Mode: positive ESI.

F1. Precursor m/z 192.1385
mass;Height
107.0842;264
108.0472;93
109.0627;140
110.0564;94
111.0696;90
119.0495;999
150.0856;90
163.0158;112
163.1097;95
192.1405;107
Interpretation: Composition C12H18NO+; not identified further. (p = 0.97). RT = 267 s.
Fragment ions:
  m/z 192.1405 C12H18NO+ precursor
  m/z 119.0495 C8H7O+ loss of C4H11N

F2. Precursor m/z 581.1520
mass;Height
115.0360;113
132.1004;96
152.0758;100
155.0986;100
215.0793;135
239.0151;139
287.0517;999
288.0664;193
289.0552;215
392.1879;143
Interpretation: Unknown. RT = 192 s

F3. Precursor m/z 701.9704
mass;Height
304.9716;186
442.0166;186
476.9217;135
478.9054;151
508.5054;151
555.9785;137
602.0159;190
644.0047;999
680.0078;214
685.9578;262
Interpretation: Formula C20H23BrFNO18 ([M+K]+), rings plus double bonds: 9. No structure assigned. RT = 96 s.
Fragment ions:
  m/z 685.9578 C20H21BrFKO18+•
  m/z 644.0047 C20H23BrNO18+ loss of FK
  m/z 602.0159 C19H22BrFNO15+ loss of CHKO3
  m/z 555.9785 C13H19BrNO18+

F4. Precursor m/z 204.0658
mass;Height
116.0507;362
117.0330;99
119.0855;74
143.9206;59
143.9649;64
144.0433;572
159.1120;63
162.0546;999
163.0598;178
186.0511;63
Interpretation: Ion C11H10NO3+, likely [M+H]+ of C11H9NO3; structure open. Class: Quinolines and derivatives. (p = 0.97). RT = 171 s.
Structure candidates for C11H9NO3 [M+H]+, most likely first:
  (2-oxo-1H-quinolin-8-yl) acetate, CC(=O)Oc1cccc2ccc(=O)[nH]c12 (15%)
  none of these (85%)
Fragment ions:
  m/z 162.0546 C9H8NO2+ loss of C2H2O
  m/z 144.0433 C9H6NO+ loss of C2H4O2
  m/z 117.0330 C8H5O+ loss of C3H5NO2
  m/z 116.0507 C8H6N+ loss of C3H4O3

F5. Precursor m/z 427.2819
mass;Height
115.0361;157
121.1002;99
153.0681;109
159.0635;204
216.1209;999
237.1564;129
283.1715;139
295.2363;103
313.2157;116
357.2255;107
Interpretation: No annotation. RT = 197 s

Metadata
Organism: Trachymyrmex septentrionalis fungus garden (with Leucoagaricus fungus)
MS platform: maXis
Study design: Fungus gardens of the ant Trachymyrmex septentrionalis were collected from colonies at several sites and extracted with dichloromethane-methanol. The study is a survey of fungus garden chemistry by LC-MS/MS, with solvent blanks and standard mixes as controls.
Sample: latitude and longitude as deposited: 34.41 N, 78.98 W; material: fungus garden; extract: dichloromethane-methanol 2:1; setting: North Carolina (colony collection site); health: healthy; method: UPLC C18 reversed phase, maXis Q-TOF, ESI positive
Study: Fungus-growing T. septentrionalis Gardens Extracts LC-MS/MS
MassIVE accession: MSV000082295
